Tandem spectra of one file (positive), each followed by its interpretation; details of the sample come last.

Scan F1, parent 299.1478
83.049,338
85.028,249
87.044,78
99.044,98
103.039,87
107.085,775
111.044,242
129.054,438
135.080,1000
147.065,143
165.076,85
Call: Fragments: 135.080 C9H11O+, 129.054 C6H9O3+, 111.044 C6H7O2+, 107.085 C8H11+, 85.028 C4H5O2+, 83.049 C5H7O+. Likely formula C15H22O6 ([M+H]+, ion C15H23O6+). Retention 4.6 min.
Chance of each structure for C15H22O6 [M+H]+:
Cc1ccc(C2OCC(O)C(C(O)C(O)CO)O2)cc1C (11%)
Cc1ccc(C2OC(CO)C(O)C(C(O)CO)O2)cc1C (8%)
Cc1ccc(C2OCC(O)C(C(O)C(O)CO)O2)c(C)c1 (6%)
something else (75%)

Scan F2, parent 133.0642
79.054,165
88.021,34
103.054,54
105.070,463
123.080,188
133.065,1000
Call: Ion formula C9H9O+; adduct and structure open. Likely class: Benzene and substituted derivatives. Retention 4.8 min.

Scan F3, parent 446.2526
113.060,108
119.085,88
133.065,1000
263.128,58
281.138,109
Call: Assigned ions: 281.138 C15H21O5+, 133.065 C9H9O+, 119.085 C9H11+, 113.060 C6H9O2+. Ion formula C25H36NO6+; adduct and structure open. Retention 4.8 min.

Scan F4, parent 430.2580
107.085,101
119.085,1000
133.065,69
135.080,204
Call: Tentative composition C25H36NO5+. This ion alone may not settle the call. Retention 4.8 min.

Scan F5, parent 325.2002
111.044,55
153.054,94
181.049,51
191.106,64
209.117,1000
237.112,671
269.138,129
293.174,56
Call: Fragment formulas: 269.138 C14H21O5+, 237.112 C13H17O4+, 209.117 C12H17O3+, 153.054 C8H9O3+. Tentative composition C18H29O5+. Retention 4.9 min.

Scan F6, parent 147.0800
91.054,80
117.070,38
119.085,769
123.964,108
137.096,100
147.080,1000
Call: Main product ions: 119.085 C9H11+, 91.054 C7H7+. Ion formula C10H11O+; adduct and structure open. Likely class: Benzene and substituted derivatives. Retention 5.0 min.

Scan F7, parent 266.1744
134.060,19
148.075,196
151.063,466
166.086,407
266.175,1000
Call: Peaks explained: 166.086 C9H12NO2+, 148.075 C9H10NO+, 134.060 C8H8NO+. Likely formula C15H23NO3 ([M+H]+, ion C15H24NO3+). Likely class: Benzene and substituted derivatives. Retention 5.0 min.
Chance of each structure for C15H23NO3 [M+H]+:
2-butoxyethyl 4-(dimethylamino)benzoate, CCCCOCCOC(=O)c1ccc(N(C)C)cc1 (46%)
6-hydroxyhexyl 4-(dimethylamino)benzoate, CN(C)c1ccc(C(=O)OCCCCCCO)cc1 (23%)
something else (31%)

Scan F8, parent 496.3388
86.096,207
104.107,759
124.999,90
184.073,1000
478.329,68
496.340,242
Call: Peaks explained: 184.073 C5H15NO4P+, 124.999 C2H6O4P+, 104.107 C5H14NO+, 86.096 C5H12N+. Lipid: LPC 16:0 (C24H50NO7P, [M+H]+). Retention 5.0 min.

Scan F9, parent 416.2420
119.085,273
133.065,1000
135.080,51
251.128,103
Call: Fragment formulas: 251.128 C14H19O4+, 135.080 C9H11O+, 133.065 C9H9O+, 119.085 C9H11+. Ion formula C24H34NO5+; adduct and structure open. Retention 5.1 min.

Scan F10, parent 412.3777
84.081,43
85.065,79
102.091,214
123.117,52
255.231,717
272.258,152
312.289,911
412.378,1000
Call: Likely formula C25H49NO3 ([M+H]+, ion C25H50NO3+). Likely class: Fatty Acyls. Retention 5.1 min.
Chance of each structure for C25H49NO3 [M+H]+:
CCCCCCCCCCCCCC(=O)OCCN1C(C)(C)CC(O)CC1(C)C (in silico) (18%)
something else (82%)

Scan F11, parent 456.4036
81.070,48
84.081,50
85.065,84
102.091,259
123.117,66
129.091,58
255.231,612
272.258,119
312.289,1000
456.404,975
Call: Peaks explained: 312.289 C19H38NO2+, 255.231 C16H31O2+, 102.091 C5H12NO+. Ion formula C27H54NO4+; adduct and structure open. Likely class: Fatty Acyls. Retention 5.2 min.

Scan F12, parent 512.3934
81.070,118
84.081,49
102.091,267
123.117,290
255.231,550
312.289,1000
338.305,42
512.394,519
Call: Assigned ions: 312.289 C19H38NO2+, 255.231 C16H31O2+, 123.117 C9H15+, 102.091 C5H12NO+, 84.081 C5H10N+, 81.070 C6H9+. Tentative composition C29H54NO6+. Retention 5.3 min.

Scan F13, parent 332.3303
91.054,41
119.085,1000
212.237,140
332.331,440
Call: Fragment formulas: 212.237 C14H30N+, 119.085 C9H11+, 91.054 C7H7+. Ion formula C23H42N+; adduct and structure open. Likely class: Benzene and substituted derivatives. Retention 5.5 min.

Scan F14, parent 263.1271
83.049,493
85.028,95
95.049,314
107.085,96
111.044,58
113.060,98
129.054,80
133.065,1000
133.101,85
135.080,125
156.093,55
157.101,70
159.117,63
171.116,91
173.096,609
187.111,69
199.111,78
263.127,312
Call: Peaks explained: 173.096 C12H13O+, 133.065 C9H9O+, 95.049 C6H7O+, 83.049 C5H7O+. Ion formula C15H19O4+; adduct and structure open. Retention 5.5 min.

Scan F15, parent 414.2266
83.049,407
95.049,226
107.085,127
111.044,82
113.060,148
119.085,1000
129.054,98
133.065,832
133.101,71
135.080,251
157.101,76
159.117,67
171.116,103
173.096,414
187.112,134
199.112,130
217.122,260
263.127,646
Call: Fragment formulas: 263.127 C15H19O4+, 133.065 C9H9O+, 119.085 C9H11+. Ion formula C24H32NO5+; adduct and structure open. Retention 5.5 min.

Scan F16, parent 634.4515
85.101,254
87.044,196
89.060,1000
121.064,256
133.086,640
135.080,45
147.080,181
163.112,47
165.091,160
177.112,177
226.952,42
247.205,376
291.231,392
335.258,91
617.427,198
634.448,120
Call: Peaks explained: 133.086 C6H13O3+, 89.060 C4H9O2+. Level 2: Nonoxynol-9 | C33H60O10 | [M+NH4]+ | CCCCCCCCCc1ccc(OCCOCCOCCOCCOCCOCCOCCOCCOCCO)cc1. (Phenol ethers). Retention 5.6 min.

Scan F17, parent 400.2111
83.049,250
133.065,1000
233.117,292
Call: Fragment formulas: 233.117 C14H17O3+, 133.065 C9H9O+, 83.049 C5H7O+. Likely formula C23H26O5 ([M+NH4]+, ion C23H30NO5+). Likely class: Benzene and substituted derivatives. Retention 5.6 min.

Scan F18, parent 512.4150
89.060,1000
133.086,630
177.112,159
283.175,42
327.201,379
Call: Fragments: 327.201 C14H31O8+, 177.112 C8H17O4+, 133.086 C6H13O3+, 89.060 C4H9O2+. Likely formula C26H54O8 ([M+NH4]+, ion C26H58NO8+). Likely class: Organooxygen compounds. Retention 5.7 min.
Chance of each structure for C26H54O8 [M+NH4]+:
Dodecylheptaglycol, CCCCCCCCCCCCOCCOCCOCCOCCOCCOCCOCCO (30%)
CCCCCCCCCCC(C)OCCOCCOCCOCCOCCOCCOCCO (in silico) (5%)
something else (65%)

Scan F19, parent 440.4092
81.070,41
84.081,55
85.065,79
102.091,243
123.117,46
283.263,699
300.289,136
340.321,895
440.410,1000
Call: Assigned ions: 340.321 C21H42NO2+, 283.263 C18H35O2+. Likely formula C27H53NO3 ([M+H]+, ion C27H54NO3+). Likely class: Fatty Acyls. Retention 5.7 min.
Chance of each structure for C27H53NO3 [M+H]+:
CCCCCCCCCCCCCCCC(=O)OCCN1C(C)(C)CC(O)CC1(C)C (in silico) (20%)
something else (80%)

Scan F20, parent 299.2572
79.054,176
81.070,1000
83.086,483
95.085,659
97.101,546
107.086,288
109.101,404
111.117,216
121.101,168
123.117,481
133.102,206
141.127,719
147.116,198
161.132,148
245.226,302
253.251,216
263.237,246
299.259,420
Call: Assigned ions: 141.127 C9H17O+, 123.117 C9H15+, 97.101 C7H13+, 95.085 C7H11+, 83.086 C6H11+, 81.070 C6H9+. Ion formula C18H35O3+; adduct and structure open. Retention 5.8 min.

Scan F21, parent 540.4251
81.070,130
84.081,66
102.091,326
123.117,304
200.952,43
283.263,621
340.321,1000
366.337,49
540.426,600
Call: Peaks explained: 340.321 C21H42NO2+, 283.263 C18H35O2+, 123.117 C9H15+, 102.091 C5H12NO+. Ion formula C31H58NO6+; adduct and structure open. Likely class: Fatty Acyls. Retention 5.8 min.

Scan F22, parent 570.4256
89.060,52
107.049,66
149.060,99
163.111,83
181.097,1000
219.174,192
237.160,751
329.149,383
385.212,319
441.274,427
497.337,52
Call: Main product ions: 237.160 C13H21N2O2+, 181.097 C9H13N2O2+. Tentative: Antioxidant 1024 (C34H52N2O4, [M+NH4]+), CC(C)(C)c1cc(CCC(=O)NNC(=O)CCc2cc(C(C)(C)C)c(O)c(C(C)(C)C)c2)cc(C(C)(C)C)c1O, or a close isomer. Retention 5.9 min.

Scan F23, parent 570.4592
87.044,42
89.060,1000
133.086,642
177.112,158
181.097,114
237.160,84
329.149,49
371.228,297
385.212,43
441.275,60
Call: Fragment formulas: 133.086 C6H13O3+, 89.060 C4H9O2+. Likely formula C29H60O9 ([M+NH4]+, ion C29H64NO9+). Likely class: Organooxygen compounds. Retention 6.0 min.
Chance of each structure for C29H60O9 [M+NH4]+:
CCCCCCCCCCCC(C)OCCOCCOCCOCCOCCOCCOCCOCCO (26%)
CCCCCCCCCCCCCOCCOCCOCCOCCOCCOCCOCCOCCO (14%)
CCCCCCCCCCC(CC)OCCOCCOCCOCCOCCOCCOCCOCCO (in silico) (4%)
CCCCCCC(CCCCCC)OCCOCCOCCOCCOCCOCCOCCOCCO (in silico) (3%)
something else (53%)

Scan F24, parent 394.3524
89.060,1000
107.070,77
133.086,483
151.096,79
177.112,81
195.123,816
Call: Fragment formulas: 195.123 C8H19O5+, 151.096 C6H15O4+. Likely formula C21H44O5 ([M+NH4]+, ion C21H48NO5+). Likely class: Organooxygen compounds. Retention 6.0 min.
Chance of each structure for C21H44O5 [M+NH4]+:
2-[2-[2-(2-tridecoxyethoxy)ethoxy]ethoxy]ethanol, CCCCCCCCCCCCCOCCOCCOCCOCCO (13%)
2-[2-[2-(2-tridecan-7-yloxyethoxy)ethoxy]ethoxy]ethanol, CCCCCCC(CCCCCC)OCCOCCOCCOCCO (6%)
CCCCCCCCCCCC(C)OCCOCCOCCOCCO (in silico) (4%)
something else (77%)

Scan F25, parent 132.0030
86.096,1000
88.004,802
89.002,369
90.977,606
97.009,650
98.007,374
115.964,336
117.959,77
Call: Unknown. Retention 6.1 min.

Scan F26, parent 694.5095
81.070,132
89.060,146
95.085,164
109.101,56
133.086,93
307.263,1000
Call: Peaks explained: 307.263 C20H35O2+, 95.085 C7H11+, 89.060 C4H9O2+. Likely formula C36H68O11 ([M+NH4]+, ion C36H72NO11+). Likely class: Fatty Acyls. Retention 6.3 min.
Chance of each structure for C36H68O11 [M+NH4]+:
CCCCCC=CCC=CCCCCCCCC(=O)OCCOCCOCCOCCOCCOCCOCCOCCOCCO (in silico) (22%)
something else (78%)

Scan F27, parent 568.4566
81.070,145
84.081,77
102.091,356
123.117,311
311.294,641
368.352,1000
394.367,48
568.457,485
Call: Fragments: 368.352 C23H46NO2+, 311.294 C20H39O2+, 123.117 C9H15+, 102.091 C5H12NO+. Ion formula C33H62NO6+; adduct and structure open. Likely class: Fatty Acyls. Retention 6.4 min.

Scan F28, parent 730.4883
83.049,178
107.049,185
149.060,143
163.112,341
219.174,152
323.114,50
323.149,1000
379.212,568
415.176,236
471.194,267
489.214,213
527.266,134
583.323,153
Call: Assigned ions: 415.176 C23H27O7+, 379.212 C21H31O6+, 323.149 C17H23O6+, 163.112 C11H15O+. Likely formula C42H64O9 ([M+NH4]+, ion C42H68NO9+). Likely class: Benzene and substituted derivatives. Retention 6.9 min.
Chance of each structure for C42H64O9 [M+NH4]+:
CCC(=O)OCC(CO)(COC(=O)CCc1cc(C(C)(C)C)c(O)c(C(C)(C)C)c1)COC(=O)CCc1cc(C(C)(C)C)c(O)c(C(C)(C)C)c1 (in silico) (12%)
CC(C)(C)c1cc(CCC(=O)OCC(CO)(COCC2CO2)COC(=O)CCc2cc(C(C)(C)C)c(O)c(C(C)(C)C)c2)cc(C(C)(C)C)c1O (in silico) (8%)
something else (80%)

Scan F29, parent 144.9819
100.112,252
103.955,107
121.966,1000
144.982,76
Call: Unknown. Retention 7.0 min.

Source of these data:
Species: Homo sapiens
Instrument: Q Exactive
Study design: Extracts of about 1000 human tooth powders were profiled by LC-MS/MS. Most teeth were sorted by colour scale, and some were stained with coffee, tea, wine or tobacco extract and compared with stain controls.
Material: tooth powder
Extract: methanol-water (1:1)
Method: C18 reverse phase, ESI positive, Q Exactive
Clinical group: no disease reported
Project: phase2 1000 teeth
Repository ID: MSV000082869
